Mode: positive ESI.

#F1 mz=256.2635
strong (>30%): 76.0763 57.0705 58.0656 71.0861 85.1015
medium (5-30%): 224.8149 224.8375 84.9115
Composition C16H34NO+; not identified further. It comes off at 309 s.
Possible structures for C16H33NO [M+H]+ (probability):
CCCCCCCCCCC=CCNCCCO: 0.31
not listed: 0.69
Fragment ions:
85.1015 = C6H13+
76.0763 = C3H10NO+
71.0861 = C5H11+
58.0656 = C3H8N+
57.0705 = C4H9+

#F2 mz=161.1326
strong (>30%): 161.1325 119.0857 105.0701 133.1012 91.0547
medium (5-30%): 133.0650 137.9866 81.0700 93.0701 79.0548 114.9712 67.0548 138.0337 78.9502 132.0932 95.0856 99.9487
Composition C12H17+; not identified further. It comes off at 284 s.
Fragment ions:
161.1325 = C12H17+ (precursor)
133.1012 = C10H13+ (C2H4 lost)
119.0857 = C9H11+ (C3H6 lost)
105.0701 = C8H9+ (C4H8 lost)
95.0856 = C7H11+ (C5H6 lost)
93.0701 = C7H9+ (C5H8 lost)
91.0547 = C7H7+ (C5H10 lost)
81.0700 = C6H9+ (C6H8 lost)
79.0548 = C6H7+ (C6H10 lost)
67.0548 = C5H7+ (C7H10 lost)

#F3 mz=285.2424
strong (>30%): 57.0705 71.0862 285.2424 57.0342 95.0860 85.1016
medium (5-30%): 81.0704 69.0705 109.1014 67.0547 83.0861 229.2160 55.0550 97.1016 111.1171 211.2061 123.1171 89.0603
Composition C17H33O3+; not identified further. Likely class: Glycerolipids. It comes off at 311 s.
Fragment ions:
285.2424 = C17H33O3+ (precursor)
229.2160 = C14H29O2+ (C3H4O lost)
211.2061 = C14H27O+ (C3H6O2 lost)
123.1171 = C9H15+
111.1171 = C8H15+
109.1014 = C8H13+
97.1016 = C7H13+
95.0860 = C7H11+
85.1016 = C6H13+
83.0861 = C6H11+
81.0704 = C6H9+
71.0862 = C5H11+
69.0705 = C5H9+
67.0547 = C5H7+
57.0705 = C4H9+
57.0342 = C3H5O+
55.0550 = C4H7+

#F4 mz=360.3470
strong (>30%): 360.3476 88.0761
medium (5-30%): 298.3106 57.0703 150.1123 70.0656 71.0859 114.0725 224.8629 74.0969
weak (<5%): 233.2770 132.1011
Tentative composition C21H46NO3+. It comes off at 327 s.
Fragment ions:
360.3476 = C21H46NO3+ (precursor)
298.3106 = C19H40NO+ (C2H6O2 lost)
150.1123 = C6H16NO3+
132.1011 = C6H14NO2+
88.0761 = C4H10NO+
74.0969 = C4H12N+
71.0859 = C5H11+
70.0656 = C4H8N+
57.0703 = C4H9+

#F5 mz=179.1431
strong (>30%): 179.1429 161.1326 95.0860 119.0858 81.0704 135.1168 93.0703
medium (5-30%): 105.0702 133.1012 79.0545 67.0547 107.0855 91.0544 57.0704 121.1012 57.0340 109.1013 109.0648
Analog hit: 12-Hydroxy lauric acid | O=C(O)CCCCCCCCCCCO | [M+H-2H2O]+ | delta -2.0157 | -H2. That gives C12H19O+. The formula is firmer than the structure. It comes off at 284 s.
Fragment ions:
179.1429 = C12H19O+ (precursor)
161.1326 = C12H17+ (H2O lost)
135.1168 = C10H15+ (C2H4O lost)
133.1012 = C10H13+ (C2H6O lost)
121.1012 = C9H13+ (C3H6O lost)
119.0858 = C9H11+ (C3H8O lost)
109.1013 = C8H13+ (C4H6O lost)
109.0648 = C7H9O+ (C5H10 lost)
107.0855 = C8H11+ (C4H8O lost)
105.0702 = C8H9+ (C4H10O lost)
95.0860 = C7H11+ (C5H8O lost)
93.0703 = C7H9+ (C5H10O lost)
91.0544 = C7H7+ (C5H12O lost)
81.0704 = C6H9+ (C6H10O lost)
79.0545 = C6H7+
67.0547 = C5H7+
57.0704 = C4H9+
57.0340 = C3H5O+

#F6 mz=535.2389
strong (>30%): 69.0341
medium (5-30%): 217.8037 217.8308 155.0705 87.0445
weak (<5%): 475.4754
Composition C24H39O13+; not identified further. This ion alone may not settle the call. It comes off at 264 s.
Fragment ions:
155.0705 = C8H11O3+
87.0445 = C4H7O2+
69.0341 = C4H5O+

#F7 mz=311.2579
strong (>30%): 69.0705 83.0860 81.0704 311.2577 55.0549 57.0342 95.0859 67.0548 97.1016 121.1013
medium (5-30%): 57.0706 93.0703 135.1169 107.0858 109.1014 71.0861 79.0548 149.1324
Composition C19H35O3+; not identified further. Likely class: Glycerolipids. It comes off at 318 s.
Fragment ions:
311.2577 = C19H35O3+ (precursor)
149.1324 = C11H17+
135.1169 = C10H15+
121.1013 = C9H13+
109.1014 = C8H13+
107.0858 = C8H11+
97.1016 = C7H13+
95.0859 = C7H11+
93.0703 = C7H9+
83.0860 = C6H11+
81.0704 = C6H9+
79.0548 = C6H7+
71.0861 = C5H11+
69.0705 = C5H9+
67.0548 = C5H7+
57.0706 = C4H9+
57.0342 = C3H5O+
55.0549 = C4H7+

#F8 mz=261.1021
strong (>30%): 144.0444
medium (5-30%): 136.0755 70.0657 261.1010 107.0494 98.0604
Ion C17H13N2O+, likely [M+H]+ of C17H12N2O; structure open. It comes off at 252 s.
Fragment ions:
261.1010 = C17H13N2O+ (precursor)
144.0444 = C9H6NO+
107.0494 = C7H7O+

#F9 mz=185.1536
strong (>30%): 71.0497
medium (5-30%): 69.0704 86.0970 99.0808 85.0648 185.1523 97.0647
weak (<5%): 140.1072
Precursor ion composition C11H21O2+; no structure assigned. It comes off at 264 s.
Fragment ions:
185.1523 = C11H21O2+ (precursor)
99.0808 = C6H11O+ (C5H10O lost)
97.0647 = C6H9O+ (C5H12O lost)
85.0648 = C5H9O+
71.0497 = C4H7O+
69.0704 = C5H9+

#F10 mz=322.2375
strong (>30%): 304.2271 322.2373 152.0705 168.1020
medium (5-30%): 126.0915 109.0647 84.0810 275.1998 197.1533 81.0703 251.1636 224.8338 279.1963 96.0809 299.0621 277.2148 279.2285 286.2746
Ion C19H32NO3+, likely [M+H]+ of C19H31NO3; structure open. It comes off at 286 s.
Fragment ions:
322.2373 = C19H32NO3+ (precursor)
304.2271 = C19H30NO2+ (H2O lost)
279.1963 = C17H27O3+ (C2H5N lost)
275.1998 = C18H27O2+ (CH5NO lost)
251.1636 = C15H23O3+ (C4H9N lost)
197.1533 = C12H21O2+
168.1020 = C9H14NO2+
152.0705 = C8H10NO2+
126.0915 = C7H12NO+
109.0647 = C7H9O+
96.0809 = C6H10N+
84.0810 = C5H10N+
81.0703 = C6H9+

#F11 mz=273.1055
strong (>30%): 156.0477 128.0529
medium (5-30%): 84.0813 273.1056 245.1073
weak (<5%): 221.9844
Composition C15H17N2OS+; not identified further. It comes off at 261 s.
Fragment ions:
273.1056 = C15H17N2OS+ (precursor)
156.0477 = C7H10NOS+
128.0529 = C6H10NS+
84.0813 = C5H10N+

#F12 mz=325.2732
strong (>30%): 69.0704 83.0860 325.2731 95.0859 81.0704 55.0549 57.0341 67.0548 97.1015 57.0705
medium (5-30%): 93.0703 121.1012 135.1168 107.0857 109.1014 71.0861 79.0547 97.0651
Composition C20H37O3+; not identified further. Likely class: Glycerolipids. Possibly formed in the source. It comes off at 327 s.
Fragment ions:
325.2731 = C20H37O3+ (precursor)
135.1168 = C10H15+
121.1012 = C9H13+
109.1014 = C8H13+
107.0857 = C8H11+
97.1015 = C7H13+
97.0651 = C6H9O+
95.0859 = C7H11+
93.0703 = C7H9+
83.0860 = C6H11+
81.0704 = C6H9+
79.0547 = C6H7+
71.0861 = C5H11+
69.0704 = C5H9+
67.0548 = C5H7+
57.0705 = C4H9+
57.0341 = C3H5O+
55.0549 = C4H7+

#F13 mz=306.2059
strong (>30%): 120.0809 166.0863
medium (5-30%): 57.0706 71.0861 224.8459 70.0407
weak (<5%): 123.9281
Ion C18H28NO3+, likely [M+H]+ of C18H27NO3; structure open. Likely class: Carboxylic acids and derivatives. It comes off at 323 s.
Possible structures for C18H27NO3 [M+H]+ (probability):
Phe-C9:0, CCCCCCCCC(=O)NC(Cc1ccccc1)C(=O)O: 0.29
not listed: 0.71
Fragment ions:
166.0863 = C9H12NO2+
120.0809 = C8H10N+
71.0861 = C5H11+
57.0706 = C4H9+

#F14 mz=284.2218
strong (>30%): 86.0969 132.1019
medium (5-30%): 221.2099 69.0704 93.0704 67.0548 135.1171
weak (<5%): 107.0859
Ion C16H30NO3+, likely [M+H]+ of C16H29NO3; structure open. Likely class: Carboxylic acids and derivatives. It comes off at 321 s.
Fragment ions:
135.1171 = C10H15+
132.1019 = C6H14NO2+
107.0859 = C8H11+
93.0704 = C7H9+
86.0969 = C5H12N+
69.0704 = C5H9+
67.0548 = C5H7+

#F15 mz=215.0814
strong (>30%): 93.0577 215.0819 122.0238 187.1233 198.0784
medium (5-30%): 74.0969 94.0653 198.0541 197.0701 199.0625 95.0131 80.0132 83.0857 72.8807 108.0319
Ion C12H11N2O2+, likely [M+H]+ of C12H10N2O2; structure open. It comes off at 311 s.
Possible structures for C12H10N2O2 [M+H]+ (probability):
4-phenyldiazenylbenzene-1,3-diol, Oc1ccc(N=Nc2ccccc2)c(O)c1: 0.18
2-phenyldiazenylbenzene-1,3-diol, Oc1cccc(O)c1N=Nc1ccccc1: 0.17
5-(phenylhydrazinylidene)cyclohex-3-ene-1,2-dione, O=C1C=CC(=NNc2ccccc2)CC1=O: 0.06
not listed: 0.59
Fragment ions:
215.0819 = C12H11N2O2+ (precursor)
199.0625 = C12H9NO2+•
198.0784 = C12H10N2O+•
198.0541 = C12H8NO2+ (NH3 lost)
197.0701 = C12H9N2O+ (H2O lost)
122.0238 = C6H4NO2+ (C6H7N lost)
95.0131 = C5H3O2+
94.0653 = C6H8N+
93.0577 = C6H7N+•
80.0132 = C4H2NO+

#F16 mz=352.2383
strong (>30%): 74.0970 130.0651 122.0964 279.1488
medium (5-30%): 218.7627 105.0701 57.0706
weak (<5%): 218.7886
Formula C22H29N3O ([M+H]+), rings plus double bonds: 10. No structure assigned. It comes off at 269 s.
Fragment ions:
279.1488 = C18H19N2O+ (C4H11N lost)
130.0651 = C9H8N+
122.0964 = C8H12N+
105.0701 = C8H9+
74.0970 = C4H12N+
57.0706 = C4H9+

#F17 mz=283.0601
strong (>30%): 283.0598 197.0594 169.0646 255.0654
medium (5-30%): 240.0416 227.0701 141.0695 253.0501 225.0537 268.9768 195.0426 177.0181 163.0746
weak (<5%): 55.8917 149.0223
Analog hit: 8-Hydroxydaidzein | O=c1c(-c2ccc(O)cc2)coc2c(O)c(O)ccc12 | [M+H]+ | delta +12.0000 | +C. Likely C16H10O5, observed as [M+H]+. The scaffold is a hypothesis. It comes off at 253 s.
Fragment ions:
283.0598 = C16H11O5+ (precursor)
255.0654 = C15H11O4+ (CO lost)
253.0501 = C15H9O4+ (CH2O lost)
227.0701 = C14H11O3+ (C2O2 lost)
197.0594 = C13H9O2+ (C3H2O3 lost)
169.0646 = C12H9O+

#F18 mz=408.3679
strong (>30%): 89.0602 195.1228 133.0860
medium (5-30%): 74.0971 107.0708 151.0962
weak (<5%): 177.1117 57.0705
Composition C22H50NO5+; not identified further. Likely class: Organooxygen compounds. It comes off at 374 s.
Fragment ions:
195.1228 = C8H19O5+
151.0962 = C6H15O4+
107.0708 = C4H11O3+
57.0705 = C4H9+

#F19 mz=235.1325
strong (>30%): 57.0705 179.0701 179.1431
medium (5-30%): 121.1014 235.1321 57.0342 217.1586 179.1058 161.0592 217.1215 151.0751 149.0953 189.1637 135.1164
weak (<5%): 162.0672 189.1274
Ion C14H19O3+, likely [M+H]+ of C14H18O3; structure open. It comes off at 304 s.
Fragment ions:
235.1321 = C14H19O3+ (precursor)
217.1215 = C14H17O2+ (H2O lost)
189.1274 = C13H17O+ (CH2O2 lost)
179.1431 = C12H19O+ (C2O2 lost)
179.0701 = C10H11O3+ (C4H8 lost)
161.0592 = C10H9O2+ (C4H10O lost)
151.0751 = C9H11O2+ (C5H8O lost)
149.0953 = C10H13O+ (C4H6O2 lost)
135.1164 = C10H15+
121.1014 = C9H13+
57.0705 = C4H9+
57.0342 = C3H5O+

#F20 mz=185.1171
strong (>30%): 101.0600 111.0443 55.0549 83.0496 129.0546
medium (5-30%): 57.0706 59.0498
Composition C10H17O3+; not identified further. Likely class: Fatty Acyls. It comes off at 346 s.
Fragment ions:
129.0546 = C6H9O3+ (C4H8 lost)
111.0443 = C6H7O2+ (C4H10O lost)
101.0600 = C5H9O2+ (C5H8O lost)
83.0496 = C5H7O+
59.0498 = C3H7O+
57.0706 = C4H9+
55.0549 = C4H7+

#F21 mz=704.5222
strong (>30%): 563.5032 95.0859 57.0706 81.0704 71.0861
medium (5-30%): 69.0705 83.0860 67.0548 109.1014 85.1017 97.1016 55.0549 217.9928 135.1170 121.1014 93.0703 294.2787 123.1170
Fragments are those of a phosphatidylethanolamine. Mass fits PE 33:1, C38H74NO8P, as [M+H]+. It comes off at 361 s.
Fragment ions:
563.5032 = C36H67O4+
294.2787 = C19H36NO+
135.1170 = C10H15+
123.1170 = C9H15+
121.1014 = C9H13+
109.1014 = C8H13+
97.1016 = C7H13+
95.0859 = C7H11+
93.0703 = C7H9+
85.1017 = C6H13+
83.0860 = C6H11+
81.0704 = C6H9+
71.0861 = C5H11+
69.0705 = C5H9+
67.0548 = C5H7+
57.0706 = C4H9+
55.0549 = C4H7+

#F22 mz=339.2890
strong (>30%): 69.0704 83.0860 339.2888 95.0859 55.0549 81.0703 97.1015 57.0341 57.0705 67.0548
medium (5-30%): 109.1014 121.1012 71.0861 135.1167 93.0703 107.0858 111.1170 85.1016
Composition C21H39O3+; not identified further. Likely class: Glycerolipids. It comes off at 335 s.
Fragment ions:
339.2888 = C21H39O3+ (precursor)
135.1167 = C10H15+
121.1012 = C9H13+
111.1170 = C8H15+
109.1014 = C8H13+
107.0858 = C8H11+
97.1015 = C7H13+
95.0859 = C7H11+
93.0703 = C7H9+
85.1016 = C6H13+
83.0860 = C6H11+
81.0703 = C6H9+
71.0861 = C5H11+
69.0704 = C5H9+
67.0548 = C5H7+
57.0705 = C4H9+
57.0341 = C3H5O+
55.0549 = C4H7+

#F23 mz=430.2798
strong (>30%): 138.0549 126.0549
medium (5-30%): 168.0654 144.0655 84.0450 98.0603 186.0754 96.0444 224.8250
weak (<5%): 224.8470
Composition C22H40NO7+; not identified further. Likely class: Organooxygen compounds. It comes off at 308 s.
Possible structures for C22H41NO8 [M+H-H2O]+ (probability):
CCCCCCCCCCCC(O)CC(=O)OC1C(O)C(CO)OC(O)C1NC(C)=O: 0.09
not listed: 0.91
Fragment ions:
186.0754 = C8H12NO4+
168.0654 = C8H10NO3+
144.0655 = C6H10NO3+
138.0549 = C7H8NO2+
126.0549 = C6H8NO2+
98.0603 = C5H8NO+
96.0444 = C5H6NO+
84.0450 = C4H6NO+

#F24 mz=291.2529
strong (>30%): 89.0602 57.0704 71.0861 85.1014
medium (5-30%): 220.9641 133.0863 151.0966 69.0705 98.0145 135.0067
Ion C16H35O4+, likely [M+H]+ of C16H34O4; structure open. Likely class: Organooxygen compounds. It comes off at 340 s.
Possible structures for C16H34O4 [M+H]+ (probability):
2-[2-(2-decoxyethoxy)ethoxy]ethanol, CCCCCCCCCCOCCOCCOCCO: 0.53
not listed: 0.47
Fragment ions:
151.0966 = C6H15O4+
85.1014 = C6H13+
71.0861 = C5H11+
69.0705 = C5H9+
57.0704 = C4H9+

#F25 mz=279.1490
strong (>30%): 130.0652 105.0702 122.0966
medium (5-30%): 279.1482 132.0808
Composition C18H19N2O+; not identified further. Likely class: Indoles and derivatives. It comes off at 270 s.
Fragment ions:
279.1482 = C18H19N2O+ (precursor)
132.0808 = C9H10N+
130.0652 = C9H8N+
122.0966 = C8H12N+
105.0702 = C8H9+

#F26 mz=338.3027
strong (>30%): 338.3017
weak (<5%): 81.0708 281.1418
Composition C19H41NNaO2+; not identified further. This ion alone may not settle the call. It comes off at 327 s.
Fragment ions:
338.3017 = C19H41NNaO2+ (precursor)
81.0708 = C6H9+

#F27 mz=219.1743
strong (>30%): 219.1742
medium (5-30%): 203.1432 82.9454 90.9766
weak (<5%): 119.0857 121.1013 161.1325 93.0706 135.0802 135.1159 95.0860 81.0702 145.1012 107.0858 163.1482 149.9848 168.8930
Composition C15H23O+; not identified further. It comes off at 337 s.
Possible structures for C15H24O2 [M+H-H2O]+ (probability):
3,5-Di-tert-butyl-4-hydroxybenzyl alcohol, CC(C)(C)c1cc(CO)cc(C(C)(C)C)c1O: 0.30
not listed: 0.70
Fragment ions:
219.1742 = C15H23O+ (precursor)
203.1432 = C14H19O+ (CH4 lost)
163.1482 = C12H19+ (C3H4O lost)
161.1325 = C12H17+ (C3H6O lost)
145.1012 = C11H13+ (C4H10O lost)
135.0802 = C9H11O+ (C6H12 lost)
121.1013 = C9H13+ (C6H10O lost)
119.0857 = C9H11+
107.0858 = C8H11+
95.0860 = C7H11+
93.0706 = C7H9+
81.0702 = C6H9+

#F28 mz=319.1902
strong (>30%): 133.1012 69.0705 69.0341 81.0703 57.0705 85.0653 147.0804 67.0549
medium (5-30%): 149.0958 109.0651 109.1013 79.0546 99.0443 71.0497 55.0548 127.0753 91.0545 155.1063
Ion C19H27O4+, likely [M+H]+ of C19H26O4; structure open. It comes off at 376 s.
Fragment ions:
155.1063 = C9H15O2+
149.0958 = C10H13O+
147.0804 = C10H11O+
133.1012 = C10H13+
127.0753 = C7H11O2+
109.1013 = C8H13+
109.0651 = C7H9O+
99.0443 = C5H7O2+
91.0545 = C7H7+
85.0653 = C5H9O+
81.0703 = C6H9+
79.0546 = C6H7+
71.0497 = C4H7O+
69.0705 = C5H9+
69.0341 = C4H5O+
67.0549 = C5H7+
57.0705 = C4H9+
55.0548 = C4H7+

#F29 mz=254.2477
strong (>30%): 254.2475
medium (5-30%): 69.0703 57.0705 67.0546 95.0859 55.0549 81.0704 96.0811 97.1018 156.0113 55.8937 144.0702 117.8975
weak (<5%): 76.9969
Composition C16H32NO+; not identified further. It comes off at 342 s.
Fragment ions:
254.2475 = C16H32NO+ (precursor)
97.1018 = C7H13+
96.0811 = C6H10N+
95.0859 = C7H11+
81.0704 = C6H9+
69.0703 = C5H9+
67.0546 = C5H7+
57.0705 = C4H9+
55.0549 = C4H7+

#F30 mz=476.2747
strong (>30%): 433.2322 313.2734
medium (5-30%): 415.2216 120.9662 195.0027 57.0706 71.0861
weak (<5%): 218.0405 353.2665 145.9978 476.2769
[M+Na]+ of LPE 16:0, C21H44NO7P; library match, given at the level the spectrum supports. Class: lysophosphatidylethanolamine. It comes off at 333 s.
Fragment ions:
476.2769 = C21H44NNaO7P+ (precursor)
433.2322 = C19H39NaO7P+ (C2H5N lost)
415.2216 = C19H37NaO6P+ (C2H7NO lost)
353.2665 = C19H38NaO4+
313.2734 = C19H37O3+
195.0027 = C3H9NaO6P+
145.9978 = C2H6NNaO3P+
71.0861 = C5H11+
57.0706 = C4H9+

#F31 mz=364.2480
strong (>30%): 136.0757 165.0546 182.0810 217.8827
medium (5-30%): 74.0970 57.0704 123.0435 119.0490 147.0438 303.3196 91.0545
Neutral formula C21H33NO4 ([M+H]+); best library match N-Dodecanoyl-L-Tyrosine, SMILES O=C(O)C(Cc1ccc(O)cc1)NC(=O)CCCCCCCCCCC. The spectrum does not place double bonds or branches. (Carboxylic acids and derivatives). It comes off at 331 s.
Fragment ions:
182.0810 = C9H12NO3+
165.0546 = C9H9O3+
147.0438 = C9H7O2+
136.0757 = C8H10NO+
123.0435 = C7H7O2+
119.0490 = C8H7O+
91.0545 = C7H7+
57.0704 = C4H9+

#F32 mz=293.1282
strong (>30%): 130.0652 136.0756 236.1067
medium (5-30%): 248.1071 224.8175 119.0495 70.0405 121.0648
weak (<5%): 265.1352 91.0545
Ion C18H17N2O2+; neutral C18H16N2O2, RDBE 12; structure open. It comes off at 274 s.
Fragment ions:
248.1071 = C17H14NO+ (CH3NO lost)
236.1067 = C16H14NO+ (C2H3NO lost)
136.0756 = C8H10NO+
130.0652 = C9H8N+
121.0648 = C8H9O+
119.0495 = C8H7O+
91.0545 = C7H7+

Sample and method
Organism or sample type: Escherichia coli
Acquired on: Q Exactive HF
Preparation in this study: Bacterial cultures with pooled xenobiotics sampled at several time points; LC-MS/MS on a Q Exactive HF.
Treatment: control (no xenobiotics)
Time: time point 3
Method: Q Exactive HF
Title: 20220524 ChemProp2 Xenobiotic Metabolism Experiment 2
